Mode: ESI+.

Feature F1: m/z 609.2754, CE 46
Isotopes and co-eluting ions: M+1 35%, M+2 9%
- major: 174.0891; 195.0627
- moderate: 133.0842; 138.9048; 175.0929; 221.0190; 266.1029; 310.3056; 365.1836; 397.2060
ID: Reserpine, COC(=O)C1C2CC3c4[nH]c5cc(OC)ccc5c4CCN3CC2CC(OC(=O)c2cc(OC)c(OC)c(OC)c2)C1OC or a close isomer (C33H40N2O9, [M+H]+). RT 0.2 min.
Fragment ions: m/z 174.0891 C11H12NO+ | m/z 195.0627 C10H11O4+ | m/z 266.1029 C16H14N2O2+• | m/z 365.1836 C22H25N2O3+ | m/z 397.2060 C20H31NO7+•
Structure candidates for C33H40N2O9 [M+H]+, most likely first: Reserpine, COC(=O)C1C2CC3c4[nH]c5cc(OC)ccc5c4CCN3CC2CC(OC(=O)c2cc(OC)c(OC)c(OC)c2)C1OC (0.36) | Methoserpidine, COC(=O)C1C2CC3c4[nH]c5ccc(OC)cc5c4CCN3CC2CC(OC(=O)c2cc(OC)c(OC)c(OC)c2)C1OC (0.12) | other (0.52)

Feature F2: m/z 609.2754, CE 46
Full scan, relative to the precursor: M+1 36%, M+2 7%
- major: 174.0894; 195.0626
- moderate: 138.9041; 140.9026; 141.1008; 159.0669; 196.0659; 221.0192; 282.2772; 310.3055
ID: Reserpine, COC(=O)C1C2CC3c4[nH]c5cc(OC)ccc5c4CCN3CC2CC(OC(=O)c2cc(OC)c(OC)c(OC)c2)C1OC or a close isomer (C33H40N2O9, [M+H]+). RT 0.5 min.
Fragment ions: m/z 141.1008 C7H13N2O+ | m/z 159.0669 C10H9NO+• | m/z 174.0894 C11H12NO+ | m/z 195.0626 C10H11O4+
Structure candidates for C33H40N2O9 [M+H]+, most likely first: Reserpine, COC(=O)C1C2CC3c4[nH]c5cc(OC)ccc5c4CCN3CC2CC(OC(=O)c2cc(OC)c(OC)c(OC)c2)C1OC (0.35) | Methoserpidine, COC(=O)C1C2CC3c4[nH]c5ccc(OC)cc5c4CCN3CC2CC(OC(=O)c2cc(OC)c(OC)c(OC)c2)C1OC (0.12) | other (0.53)

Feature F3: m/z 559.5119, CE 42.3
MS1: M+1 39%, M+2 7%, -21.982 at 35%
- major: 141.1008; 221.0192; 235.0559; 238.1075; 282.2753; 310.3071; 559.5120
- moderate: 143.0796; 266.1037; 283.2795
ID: C34H68N2NaO2+; most likely C34H68N2O2 as [M+Na]+. No structure assigned. Another ion of the same compound would help confirm this. RT 0.8 min.
Fragment ions: m/z 141.1008 C7H13N2O+ | m/z 143.0796 C6H11N2O2+ | m/z 282.2753 C18H36NO+ | m/z 310.3071 C20H40NO+ | m/z 559.5120 C34H68N2NaO2+ precursor

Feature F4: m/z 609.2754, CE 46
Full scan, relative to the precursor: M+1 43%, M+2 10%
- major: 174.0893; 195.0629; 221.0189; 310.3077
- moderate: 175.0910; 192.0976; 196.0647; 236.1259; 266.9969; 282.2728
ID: Reserpine, COC(=O)C1C2CC3c4[nH]c5cc(OC)ccc5c4CCN3CC2CC(OC(=O)c2cc(OC)c(OC)c(OC)c2)C1OC or a close isomer (C33H40N2O9, [M+H]+). RT 0.8 min.
Fragment ions: m/z 174.0893 C11H12NO+ | m/z 195.0629 C10H11O4+ | m/z 236.1259 C13H18NO3+
Structure candidates for C33H40N2O9 [M+H]+, most likely first: Reserpine, COC(=O)C1C2CC3c4[nH]c5cc(OC)ccc5c4CCN3CC2CC(OC(=O)c2cc(OC)c(OC)c(OC)c2)C1OC (0.36) | Methoserpidine, COC(=O)C1C2CC3c4[nH]c5ccc(OC)cc5c4CCN3CC2CC(OC(=O)c2cc(OC)c(OC)c(OC)c2)C1OC (0.12) | other (0.52)

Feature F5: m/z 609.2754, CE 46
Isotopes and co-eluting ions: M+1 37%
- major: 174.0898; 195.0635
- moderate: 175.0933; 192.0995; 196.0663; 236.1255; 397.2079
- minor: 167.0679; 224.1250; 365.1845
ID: [M+H]+ of Reserpine (C33H40N2O9); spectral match. COC(=O)C1C2CC3c4[nH]c5cc(OC)ccc5c4CCN3CC2CC(OC(=O)c2cc(OC)c(OC)c(OC)c2)C1OC No standard was run, so an isomer is possible. Compound class: Yohimbine alkaloids. RT 1.2 min.
Fragment ions: m/z 174.0898 C11H12NO+ | m/z 192.0995 C11H14NO2+ | m/z 195.0635 C10H11O4+ | m/z 224.1250 C12H18NO3+ | m/z 236.1255 C13H18NO3+ | m/z 365.1845 C22H25N2O3+ | m/z 397.2079 C23H29N2O4+

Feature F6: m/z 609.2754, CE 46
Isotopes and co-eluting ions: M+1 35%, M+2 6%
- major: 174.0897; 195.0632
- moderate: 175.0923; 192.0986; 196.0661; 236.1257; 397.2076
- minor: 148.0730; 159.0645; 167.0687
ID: [M+H]+ of Reserpine (C33H40N2O9); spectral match. COC(=O)C1C2CC3c4[nH]c5cc(OC)ccc5c4CCN3CC2CC(OC(=O)c2cc(OC)c(OC)c(OC)c2)C1OC A positional isomer or stereoisomer could give the same spectrum. (Alkaloids and derivatives / Yohimbine alkaloids). RT 1.4 min.
Fragment ions: m/z 159.0645 C7H11O4+ | m/z 167.0687 C9H11O3+ | m/z 174.0897 C11H12NO+ | m/z 195.0632 C10H11O4+ | m/z 236.1257 C13H18NO3+ | m/z 397.2076 C23H29N2O4+

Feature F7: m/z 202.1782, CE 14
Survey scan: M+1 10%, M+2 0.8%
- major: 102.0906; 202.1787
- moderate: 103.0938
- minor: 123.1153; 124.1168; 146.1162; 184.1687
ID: Composition C11H24NO2+; not identified further. Class: Piperidines. RT 1.6 min.
Fragment ions: m/z 102.0906 C5H12NO+ (C6H12O lost) | m/z 123.1153 C9H15+ (C2H9NO2 lost) | m/z 146.1162 C7H16NO2+ (C4H8 lost) | m/z 202.1787 C11H24NO2+ precursor

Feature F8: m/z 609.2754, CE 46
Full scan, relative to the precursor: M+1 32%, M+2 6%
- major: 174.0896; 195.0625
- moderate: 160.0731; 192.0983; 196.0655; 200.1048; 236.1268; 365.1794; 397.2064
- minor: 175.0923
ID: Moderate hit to Reserpine, COC(=O)C1C2CC3c4[nH]c5cc(OC)ccc5c4CCN3CC2CC(OC(=O)c2cc(OC)c(OC)c(OC)c2)C1OC; C33H40N2O9 as [M+H]+. The formula is firmer than the structure. Class: Alkaloids and derivatives > Yohimbine alkaloids. RT 1.6 min.
Fragment ions: m/z 174.0896 C11H12NO+ | m/z 195.0625 C10H11O4+ | m/z 200.1048 C13H14NO+ | m/z 236.1268 C13H18NO3+

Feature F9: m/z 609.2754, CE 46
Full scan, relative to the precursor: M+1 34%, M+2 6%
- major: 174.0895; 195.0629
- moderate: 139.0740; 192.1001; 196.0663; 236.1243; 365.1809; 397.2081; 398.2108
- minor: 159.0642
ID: Level 3: C33H40N2O9 | [M+H]+ | Reserpine or isomer | C1C2CC(OC(=O)c3cc(OC)c(OC)c(OC)c3)C(OC)C(C(=O)OC)C2CC2c3[nH]c4cc(OC)ccc4c3CCN12. RT 1.7 min.
Fragment ions: m/z 139.0740 C8H11O2+ | m/z 159.0642 C7H11O4+ | m/z 174.0895 C11H12NO+ | m/z 192.1001 C11H14NO2+ | m/z 195.0629 C10H11O4+ | m/z 397.2081 C23H29N2O4+

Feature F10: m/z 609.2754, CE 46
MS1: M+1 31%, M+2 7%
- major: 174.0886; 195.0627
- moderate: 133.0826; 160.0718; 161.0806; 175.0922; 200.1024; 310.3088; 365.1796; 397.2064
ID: Reserpine, COC(=O)C1C2CC3c4[nH]c5cc(OC)ccc5c4CCN3CC2CC(OC(=O)c2cc(OC)c(OC)c(OC)c2)C1OC or a close isomer (C33H40N2O9, [M+H]+). Class: Corynanthean-type alkaloids. RT 1.9 min.
Fragment ions: m/z 195.0627 C10H11O4+
Structure candidates for C33H40N2O9 [M+H]+, most likely first: Reserpine, COC(=O)C1C2CC3c4[nH]c5cc(OC)ccc5c4CCN3CC2CC(OC(=O)c2cc(OC)c(OC)c(OC)c2)C1OC (0.45) | Methoserpidine, COC(=O)C1C2CC3c4[nH]c5ccc(OC)cc5c4CCN3CC2CC(OC(=O)c2cc(OC)c(OC)c(OC)c2)C1OC (0.09) | other (0.46)

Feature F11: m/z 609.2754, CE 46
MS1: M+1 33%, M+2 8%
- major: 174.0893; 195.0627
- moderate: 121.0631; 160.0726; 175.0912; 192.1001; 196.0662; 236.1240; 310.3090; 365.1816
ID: Formula C33H40N2O9, ion [M+H]+. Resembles Reserpine (COC(=O)C1C2CC3c4[nH]c5cc(OC)ccc5c4CCN3CC2CC(OC(=O)c2cc(OC)c(OC)c(OC)c2)C1OC) but not peak for peak; possibly an isomer. (Yohimbine alkaloids). RT 2.0 min.
Fragment ions: m/z 174.0893 C11H12NO+ | m/z 192.1001 C11H14NO2+ | m/z 195.0627 C10H11O4+ | m/z 365.1816 C22H25N2O3+

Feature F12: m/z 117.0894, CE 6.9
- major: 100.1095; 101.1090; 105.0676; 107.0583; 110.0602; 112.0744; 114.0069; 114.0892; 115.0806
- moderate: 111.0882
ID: Not annotated. RT 2.3 min.

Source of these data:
Source: Homo sapiens
Instrument: Agilent 6550 QTOF
Sample metadata: method: HILIC positive mode; material: follicular fluid; sample source: Follicular fluid; fertility status: Control
Study: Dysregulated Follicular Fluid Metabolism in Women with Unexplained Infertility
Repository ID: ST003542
